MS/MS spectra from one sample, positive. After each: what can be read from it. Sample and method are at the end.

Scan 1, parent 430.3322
[55.0548,3] [C4H7+]
[57.0704,7] [C4H9+]
[67.0547,3] [C5H7+]
[69.0703,9] [C5H9+]
[71.0859,5] [C5H11+]
[81.0702,7] [C6H9+]
[83.0858,6] [C6H11+]
[85.1015,4] [C6H13+]
[95.0858,6] [C7H11+]
[97.1015,4] [C7H13+]
[107.0859,2] [C8H11+]
[109.1016,5] [C8H13+]
[111.1172,2] [C8H15+]
[119.0860,3] [C9H11+]
[120.0813,50] [C8H10N+]
[121.0846,3]
[121.1017,2] [C9H13+]
[135.0810,2] [C9H11O+]
[136.0890,3]
[137.0968,3]
[149.0966,6] [C10H13O+]
[151.0758,12] [C9H11O2+]
[163.1121,6]
[164.0837,35]
[165.0916,100] [C10H13O2+]
[166.0868,33] [C9H12NO2+]
[166.0948,17]
[167.0707,8] [C9H11O3+]
[167.0901,4]
[175.1124,2] [C12H15O+]
[177.0917,5]
[187.1124,2]
[191.1075,5] [C12H15O2+]
[205.1231,13] [C13H17O2+]
[206.1264,3]
[414.3501,5]
-> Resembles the [M+H]+ spectrum of FA 18:1 amide of tyrosine (m/z 446.3265); the precursor differs by -O. (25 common, 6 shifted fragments) So [M+H]+ of C27H43NO3. The formula is firmer than the structure. Observed at 5.8 min.

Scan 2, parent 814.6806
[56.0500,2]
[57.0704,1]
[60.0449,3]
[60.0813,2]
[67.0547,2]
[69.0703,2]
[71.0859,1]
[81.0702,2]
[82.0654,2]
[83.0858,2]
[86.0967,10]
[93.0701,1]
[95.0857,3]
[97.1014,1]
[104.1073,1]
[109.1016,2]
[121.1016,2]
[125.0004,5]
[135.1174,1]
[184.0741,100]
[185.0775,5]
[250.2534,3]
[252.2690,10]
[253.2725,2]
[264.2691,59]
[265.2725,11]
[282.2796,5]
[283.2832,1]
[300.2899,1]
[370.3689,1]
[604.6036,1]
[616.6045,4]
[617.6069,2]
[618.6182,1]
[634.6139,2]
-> No annotation. Observed at 5.7 min.

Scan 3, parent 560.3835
[57.0705,12] [C4H9+]
[59.0497,5] [C3H7O+]
[71.0860,21] [C5H11+]
[85.1014,13] [C6H13+]
[86.0967,22]
[87.0443,42] [C4H7O2+]
[89.0599,18] [C4H9O2+]
[93.0701,2]
[103.0393,74] [C4H7O3+]
[103.0755,4]
[104.0426,4]
[104.1073,100]
[118.1229,6]
[121.0652,13] [C8H9O+]
[131.0709,22] [C6H11O3+]
[133.0865,11] [C6H13O3+]
[135.0812,7] [C9H11O+]
[146.9825,7]
[147.0657,8] [C6H11O4+]
[147.0813,3]
[163.0968,2]
[165.0916,15] [C10H13O2+]
[175.0971,14] [C8H15O4+]
[179.1071,4] [C11H15O2+]
[184.0744,4]
[191.0920,3]
[209.1178,4]
[235.1181,4] [C10H19O6+]
[247.2060,8] [C17H27O+]
[276.0661,2]
[285.1701,7] [C15H25O5+]
[291.2322,11] [C19H31O2+]
[417.2118,3]
[501.2982,2]
[501.3324,5]
[503.2551,9]
-> Ion formula C29H54NO9+; adduct and structure open. (p = 0.99). Observed at 5.4 min.

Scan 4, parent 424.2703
[55.0548,9] [C4H7+]
[57.0705,14] [C4H9+]
[67.0547,13] [C5H7+]
[69.0703,17] [C5H9+]
[71.0859,15] [C5H11+]
[72.0812,14] [C4H10N+]
[80.0498,7] [C5H6N+]
[81.0702,30] [C6H9+]
[83.0858,13] [C6H11+]
[85.0287,62] [C4H5O2+]
[85.1014,9] [C6H13+]
[93.0701,12] [C7H9+]
[95.0857,35] [C7H11+]
[97.1014,9] [C7H13+]
[105.0703,8] [C8H9+]
[107.0859,17] [C8H11+]
[109.1016,29] [C8H13+]
[110.0604,22] [C6H8NO+]
[113.0002,36]
[118.0867,16] [C5H12NO2+]
[119.0861,11] [C9H11+]
[121.1017,19] [C9H13+]
[123.1174,14] [C9H15+]
[133.1018,10] [C10H13+]
[135.1174,13] [C10H15+]
[137.1331,9] [C10H17+]
[147.1175,11] [C11H15+]
[149.1329,14] [C11H17+]
[161.1329,8] [C12H17+]
[165.0915,44] [C10H13O2+]
[169.0265,100]
[175.1488,7] [C13H19+]
[189.1647,7] [C14H21+]
[313.2743,35]
[378.2648,16] [C22H36NO4+]
[424.2708,27] [precursor]
-> acylcarnitine; CAR 16:4;O2; C23H37NO6; [M+H]+. Observed at 5.7 min.

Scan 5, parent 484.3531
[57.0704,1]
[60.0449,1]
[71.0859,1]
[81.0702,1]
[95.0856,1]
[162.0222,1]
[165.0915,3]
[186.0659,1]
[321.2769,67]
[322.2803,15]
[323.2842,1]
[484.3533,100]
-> No annotation. Observed at 5.7 min.

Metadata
Source: Mus musculus
MS platform: Q-Exactive
Run details: material: feces
Project: assorted dataset
